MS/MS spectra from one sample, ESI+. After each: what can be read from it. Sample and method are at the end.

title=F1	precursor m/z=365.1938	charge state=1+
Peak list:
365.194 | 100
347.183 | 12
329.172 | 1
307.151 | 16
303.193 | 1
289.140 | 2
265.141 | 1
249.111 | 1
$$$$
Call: C18H30NaO6+; most likely C18H30O6 as [M+Na]+. No structure assigned. RT 341 s.
Chance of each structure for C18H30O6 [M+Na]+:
- 6% 2,3-Dinor-TXB2 (LMFA03030003), CCCCCC(O)C=CC1OC(O)CC(O)C1CC=CCC(=O)O
- 5% 2,3-Dinor-6-keto-prostaglandin F1 a, CCCCCC(O)C=CC1C(O)CC(O)C1CC(=O)CCC(=O)O
- 89% other
Peak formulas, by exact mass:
- 365.194 C18H30NaO6+ (precursor)
- 347.183 C18H28NaO5+
- 307.151 C15H24NaO5+
- 289.140 C15H22NaO4+
- 249.111 C12H18NaO4+

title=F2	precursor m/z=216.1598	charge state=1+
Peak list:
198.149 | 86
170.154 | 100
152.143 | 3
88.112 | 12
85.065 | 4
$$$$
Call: C11H22NO3+; most likely C11H21NO3 as [M+H]+. No structure assigned. Likely class: Fatty Acyls. RT 342 s.
Chance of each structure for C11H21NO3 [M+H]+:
- 39% 6-oxo-6-(pentylamino)hexanoic acid, CCCCCNC(=O)CCCCC(=O)O
- 19% 6-(3-methylbutylamino)-6-oxohexanoic acid, CC(C)CCNC(=O)CCCCC(=O)O
- 9% 6-(2-methylbutylamino)-6-oxohexanoic acid, CCC(C)CNC(=O)CCCCC(=O)O
- 33% other
Peak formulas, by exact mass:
- 198.149 C11H20NO2+
- 170.154 C10H20NO+
- 88.112 C5H14N+
- 85.065 C5H9O+

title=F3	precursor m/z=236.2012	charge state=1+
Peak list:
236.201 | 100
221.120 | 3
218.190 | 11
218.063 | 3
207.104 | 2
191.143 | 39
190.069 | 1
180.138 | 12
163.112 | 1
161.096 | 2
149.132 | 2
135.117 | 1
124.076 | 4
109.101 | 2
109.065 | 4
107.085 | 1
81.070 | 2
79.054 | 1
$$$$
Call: C15H26NO+; most likely C15H25NO as [M+H]+. No structure assigned. RT 438 s.
Chance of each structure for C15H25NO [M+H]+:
- 32% 4-[(dimethylamino)methyl]-2,6-di(propan-2-yl)phenol, CC(C)c1cc(CN(C)C)cc(C(C)C)c1O
- 68% other
Peak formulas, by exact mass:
- 236.201 C15H26NO+ (precursor)
- 218.190 C15H24N+
- 191.143 C13H19O+
- 180.138 C11H18NO+
- 149.132 C11H17+
- 124.076 C7H10NO+
- 109.065 C7H9O+
- 81.070 C6H9+

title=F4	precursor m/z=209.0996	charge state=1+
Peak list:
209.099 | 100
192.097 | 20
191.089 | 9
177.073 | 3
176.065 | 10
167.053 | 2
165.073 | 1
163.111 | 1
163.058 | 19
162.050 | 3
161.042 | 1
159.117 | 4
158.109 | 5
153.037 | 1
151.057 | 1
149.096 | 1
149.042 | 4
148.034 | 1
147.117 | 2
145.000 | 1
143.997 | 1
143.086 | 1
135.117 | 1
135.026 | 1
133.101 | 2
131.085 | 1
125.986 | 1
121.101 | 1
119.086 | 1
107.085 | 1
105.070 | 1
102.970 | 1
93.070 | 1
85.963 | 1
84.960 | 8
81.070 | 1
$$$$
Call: Composition C12H17OS+; not identified further. RT 434 s.
Peak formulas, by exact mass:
- 209.099 C12H17OS+ (precursor)
- 192.097 C12H16S+•
- 191.089 C12H15S+
- 177.073 C11H13S+
- 176.065 C11H12S+•
- 167.053 C9H11OS+
- 165.073 C10H13S+
- 163.111 C11H15O+
- 163.058 C10H11S+
- 162.050 C10H10S+•
- 161.042 C10H9S+
- 159.117 C12H15+
- 158.109 C12H14+•
- 151.057 C9H11S+
- 149.096 C10H13O+
- 149.042 C9H9S+
- 147.117 C11H15+
- 133.101 C10H13+
- 131.085 C10H11+
- 121.101 C9H13+
- 119.086 C9H11+
- 107.085 C8H11+
- 105.070 C8H9+
- 93.070 C7H9+

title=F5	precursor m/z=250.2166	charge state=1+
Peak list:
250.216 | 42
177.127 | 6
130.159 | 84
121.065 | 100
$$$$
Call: C16H28NO+; most likely C16H27NO as [M+H]+. No structure assigned. RT 409 s.
Peak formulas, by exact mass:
- 250.216 C16H28NO+ (precursor)
- 177.127 C12H17O+
- 130.159 C8H20N+
- 121.065 C8H9O+

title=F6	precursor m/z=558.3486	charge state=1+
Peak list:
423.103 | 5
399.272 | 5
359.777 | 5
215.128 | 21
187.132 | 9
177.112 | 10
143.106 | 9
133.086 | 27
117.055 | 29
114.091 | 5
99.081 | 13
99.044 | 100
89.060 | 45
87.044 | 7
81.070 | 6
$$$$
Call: C25H52NO12+; most likely C25H48O12 as [M+NH4]+. No structure assigned. RT 403 s.
Peak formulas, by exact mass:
- 215.128 C11H19O4+
- 187.132 C10H19O3+
- 177.112 C8H17O4+
- 143.106 C8H15O2+
- 133.086 C6H13O3+
- 117.055 C5H9O3+
- 99.081 C6H11O+
- 99.044 C5H7O2+
- 89.060 C4H9O2+
- 87.044 C4H7O2+
- 81.070 C6H9+

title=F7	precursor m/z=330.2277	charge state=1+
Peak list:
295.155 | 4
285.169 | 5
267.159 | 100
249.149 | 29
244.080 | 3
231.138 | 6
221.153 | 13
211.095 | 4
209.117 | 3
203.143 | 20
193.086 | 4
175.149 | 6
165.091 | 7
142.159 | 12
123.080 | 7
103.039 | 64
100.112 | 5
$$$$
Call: C17H32NO5+; most likely C17H28O5 as [M+NH4]+. No structure assigned. RT 361 s.
Chance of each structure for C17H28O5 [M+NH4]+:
- 30% Arteether, CCOC1OC2OC3(C)CCC4C(C)CCC(C1C)C24OO3
- 5% ethyl 4,5-dioxo-2,3-dipentyloxolane-2-carboxylate, CCCCCC1C(=O)C(=O)OC1(CCCCC)C(=O)OCC
- 4% CCOC1CC2C(C)CCC3C(C)COC4OC1(C)OOC432
- 61% other
Peak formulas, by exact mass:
- 285.169 C15H25O5+
- 267.159 C15H23O4+
- 249.149 C15H21O3+
- 231.138 C15H19O2+
- 221.153 C14H21O2+
- 203.143 C14H19O+
- 175.149 C13H19+
- 165.091 C10H13O2+
- 123.080 C8H11O+
- 103.039 C4H7O3+

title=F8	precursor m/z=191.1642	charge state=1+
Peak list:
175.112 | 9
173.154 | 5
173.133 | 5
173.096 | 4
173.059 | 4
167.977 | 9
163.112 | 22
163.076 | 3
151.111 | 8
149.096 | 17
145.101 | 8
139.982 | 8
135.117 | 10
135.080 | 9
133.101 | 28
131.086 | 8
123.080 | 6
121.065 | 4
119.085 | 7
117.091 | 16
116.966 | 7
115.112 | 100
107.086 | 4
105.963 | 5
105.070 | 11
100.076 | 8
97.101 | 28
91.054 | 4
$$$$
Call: C10H23O3+; most likely C10H22O3 as [M+H]+. No structure assigned. RT 414 s.
Peak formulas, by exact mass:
- 173.154 C10H21O2+
- 117.091 C6H13O2+
- 115.112 C7H15O+
- 107.086 C8H11+
- 97.101 C7H13+

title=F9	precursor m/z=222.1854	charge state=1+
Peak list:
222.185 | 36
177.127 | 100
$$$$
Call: Composition C14H24NO+; not identified further. RT 366 s.
Peak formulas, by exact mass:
- 222.185 C14H24NO+ (precursor)
- 177.127 C12H17O+

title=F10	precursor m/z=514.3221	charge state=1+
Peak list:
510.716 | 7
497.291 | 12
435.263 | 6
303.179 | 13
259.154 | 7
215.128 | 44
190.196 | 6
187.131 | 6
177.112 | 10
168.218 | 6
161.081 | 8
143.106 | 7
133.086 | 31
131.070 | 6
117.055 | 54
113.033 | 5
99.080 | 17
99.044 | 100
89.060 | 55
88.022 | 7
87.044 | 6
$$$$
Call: C23H48NO11+; most likely C23H44O11 as [M+NH4]+. No structure assigned. RT 397 s.
Peak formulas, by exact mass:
- 259.154 C13H23O5+
- 215.128 C11H19O4+
- 177.112 C8H17O4+
- 161.081 C7H13O4+
- 143.106 C8H15O2+
- 133.086 C6H13O3+
- 131.070 C6H11O3+
- 117.055 C5H9O3+
- 99.080 C6H11O+
- 99.044 C5H7O2+
- 89.060 C4H9O2+
- 87.044 C4H7O2+

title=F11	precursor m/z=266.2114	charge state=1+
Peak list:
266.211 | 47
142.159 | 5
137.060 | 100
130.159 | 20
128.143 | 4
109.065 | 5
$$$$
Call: Composition C16H28NO2+; not identified further. Likely class: Phenols. RT 382 s.
Peak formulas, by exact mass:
- 266.211 C16H28NO2+ (precursor)
- 142.159 C9H20N+
- 137.060 C8H9O2+
- 130.159 C8H20N+
- 109.065 C7H9O+

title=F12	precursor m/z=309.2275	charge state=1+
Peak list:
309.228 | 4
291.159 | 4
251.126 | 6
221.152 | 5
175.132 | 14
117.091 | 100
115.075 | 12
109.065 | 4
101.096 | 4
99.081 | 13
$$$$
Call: C15H33O6+; most likely C15H32O6 as [M+H]+. No structure assigned. Likely class: Organooxygen compounds. RT 334 s.
Chance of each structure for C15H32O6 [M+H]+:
- 20% PPG (5), CC(O)COC(C)COC(C)COC(C)COC(C)CO
- 10% OCCCOCCCOCCCOCCCOCCCO
- 8% CC(O)COCC(C)OC(C)COCC(C)OC(C)CO
- 5% CC(O)COC(C)COCC(C)OCC(C)OCC(C)O
- 3% CC(O)COCC(C)OCC(C)OCC(C)OCC(C)O (in silico)
- 54% other
Peak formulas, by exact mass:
- 309.228 C15H33O6+ (precursor)
- 175.132 C9H19O3+
- 117.091 C6H13O2+
- 115.075 C6H11O2+
- 99.081 C6H11O+

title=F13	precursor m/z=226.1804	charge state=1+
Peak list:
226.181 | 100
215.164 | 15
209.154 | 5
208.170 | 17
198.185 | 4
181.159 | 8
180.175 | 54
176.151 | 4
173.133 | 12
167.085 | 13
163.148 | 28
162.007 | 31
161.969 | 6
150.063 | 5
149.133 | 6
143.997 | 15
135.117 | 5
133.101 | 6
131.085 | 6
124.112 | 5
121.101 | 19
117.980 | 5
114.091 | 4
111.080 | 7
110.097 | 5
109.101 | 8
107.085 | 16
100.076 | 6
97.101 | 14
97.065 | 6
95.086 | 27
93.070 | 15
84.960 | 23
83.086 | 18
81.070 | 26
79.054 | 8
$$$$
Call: Composition C13H24NO2+; not identified further. RT 448 s.
Peak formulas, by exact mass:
- 226.181 C13H24NO2+ (precursor)
- 209.154 C13H21O2+
- 208.170 C13H22NO+
- 198.185 C12H24NO+
- 181.159 C12H21O+
- 180.175 C12H22N+
- 173.133 C13H17+
- 163.148 C12H19+
- 149.133 C11H17+
- 135.117 C10H15+
- 133.101 C10H13+
- 131.085 C10H11+
- 124.112 C8H14N+
- 121.101 C9H13+
- 114.091 C6H12NO+
- 111.080 C7H11O+
- 110.097 C7H12N+
- 109.101 C8H13+
- 107.085 C8H11+
- 100.076 C5H10NO+
- 97.101 C7H13+
- 97.065 C6H9O+
- 95.086 C7H11+
- 93.070 C7H9+
- 83.086 C6H11+
- 81.070 C6H9+
- 79.054 C6H7+

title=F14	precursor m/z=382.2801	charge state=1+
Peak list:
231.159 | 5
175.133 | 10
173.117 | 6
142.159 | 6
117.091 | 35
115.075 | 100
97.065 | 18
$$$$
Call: Composition C18H40NO7+; not identified further. Likely class: Organooxygen compounds. RT 384 s.
Peak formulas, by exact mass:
- 175.133 C9H19O3+
- 173.117 C9H17O3+
- 117.091 C6H13O2+
- 115.075 C6H11O2+
- 97.065 C6H9O+

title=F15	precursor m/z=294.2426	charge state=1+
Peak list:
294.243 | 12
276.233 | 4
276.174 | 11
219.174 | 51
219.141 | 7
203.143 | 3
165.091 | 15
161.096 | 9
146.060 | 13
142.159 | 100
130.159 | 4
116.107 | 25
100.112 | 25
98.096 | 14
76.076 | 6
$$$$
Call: Composition C18H32NO2+; not identified further. RT 425 s.
Peak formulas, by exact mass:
- 294.243 C18H32NO2+ (precursor)
- 276.233 C18H30NO+
- 219.174 C15H23O+
- 165.091 C10H13O2+
- 161.096 C11H13O+
- 142.159 C9H20N+
- 116.107 C6H14NO+
- 100.112 C6H14N+
- 98.096 C6H12N+
- 76.076 C3H10NO+

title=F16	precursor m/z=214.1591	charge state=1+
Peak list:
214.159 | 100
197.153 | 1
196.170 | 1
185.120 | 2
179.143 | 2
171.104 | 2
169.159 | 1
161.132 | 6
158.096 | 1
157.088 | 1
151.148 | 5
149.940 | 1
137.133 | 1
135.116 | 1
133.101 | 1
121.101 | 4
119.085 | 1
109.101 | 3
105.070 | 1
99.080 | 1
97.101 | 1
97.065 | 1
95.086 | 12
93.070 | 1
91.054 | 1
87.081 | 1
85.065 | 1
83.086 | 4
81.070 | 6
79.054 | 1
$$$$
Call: Composition C15H20N+; not identified further. RT 407 s.
Peak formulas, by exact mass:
- 214.159 C15H20N+ (precursor)
- 185.120 C13H15N+•
- 171.104 C12H13N+•
- 161.132 C12H17+
- 158.096 C11H12N+
- 137.133 C10H17+
- 135.116 C10H15+
- 133.101 C10H13+
- 121.101 C9H13+
- 119.085 C9H11+
- 109.101 C8H13+
- 105.070 C8H9+
- 97.101 C7H13+
- 95.086 C7H11+
- 93.070 C7H9+
- 91.054 C7H7+
- 83.086 C6H11+
- 81.070 C6H9+
- 79.054 C6H7+

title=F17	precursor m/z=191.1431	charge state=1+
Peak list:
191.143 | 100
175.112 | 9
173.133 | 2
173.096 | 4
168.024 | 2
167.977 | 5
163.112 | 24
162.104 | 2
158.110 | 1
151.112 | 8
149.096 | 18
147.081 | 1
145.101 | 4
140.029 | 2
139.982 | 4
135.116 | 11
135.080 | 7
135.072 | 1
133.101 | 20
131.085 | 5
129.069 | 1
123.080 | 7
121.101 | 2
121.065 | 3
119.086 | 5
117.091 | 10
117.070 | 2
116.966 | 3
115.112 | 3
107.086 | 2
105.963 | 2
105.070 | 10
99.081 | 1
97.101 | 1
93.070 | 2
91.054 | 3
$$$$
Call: Composition C13H19O+; not identified further. RT 404 s.
Peak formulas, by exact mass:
- 191.143 C13H19O+ (precursor)
- 175.112 C12H15O+
- 173.133 C13H17+
- 163.112 C11H15O+
- 151.112 C10H15O+
- 149.096 C10H13O+
- 147.081 C10H11O+
- 145.101 C11H13+
- 135.116 C10H15+
- 135.080 C9H11O+
- 133.101 C10H13+
- 131.085 C10H11+
- 129.069 C10H9+
- 123.080 C8H11O+
- 121.101 C9H13+
- 121.065 C8H9O+
- 119.086 C9H11+
- 117.070 C9H9+
- 115.112 C7H15O+
- 107.086 C8H11+
- 105.070 C8H9+
- 99.081 C6H11O+
- 97.101 C7H13+
- 93.070 C7H9+
- 91.054 C7H7+

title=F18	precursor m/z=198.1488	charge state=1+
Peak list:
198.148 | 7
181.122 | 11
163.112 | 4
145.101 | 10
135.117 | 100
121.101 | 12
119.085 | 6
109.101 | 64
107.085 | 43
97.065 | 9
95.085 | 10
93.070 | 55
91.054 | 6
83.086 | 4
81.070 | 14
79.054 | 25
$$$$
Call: Composition C11H20NO2+; not identified further. RT 379 s.
Peak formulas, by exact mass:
- 198.148 C11H20NO2+ (precursor)
- 181.122 C11H17O2+
- 163.112 C11H15O+
- 145.101 C11H13+
- 135.117 C10H15+
- 121.101 C9H13+
- 119.085 C9H11+
- 109.101 C8H13+
- 107.085 C8H11+
- 97.065 C6H9O+
- 95.085 C7H11+
- 93.070 C7H9+
- 91.054 C7H7+
- 83.086 C6H11+
- 81.070 C6H9+
- 79.054 C6H7+

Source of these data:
Source given for the study: environmental samples
Mass spectrometer: Q Exactive
Preparation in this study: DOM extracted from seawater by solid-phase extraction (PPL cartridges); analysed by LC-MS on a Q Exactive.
Sample: material: coral reef seawater dissolved organic matter; setting: coral reef; method: Q Exactive LC-MS; extract: solid-phase extraction (PPL)
Study: DOM - Curacao Coral Reef
MassIVE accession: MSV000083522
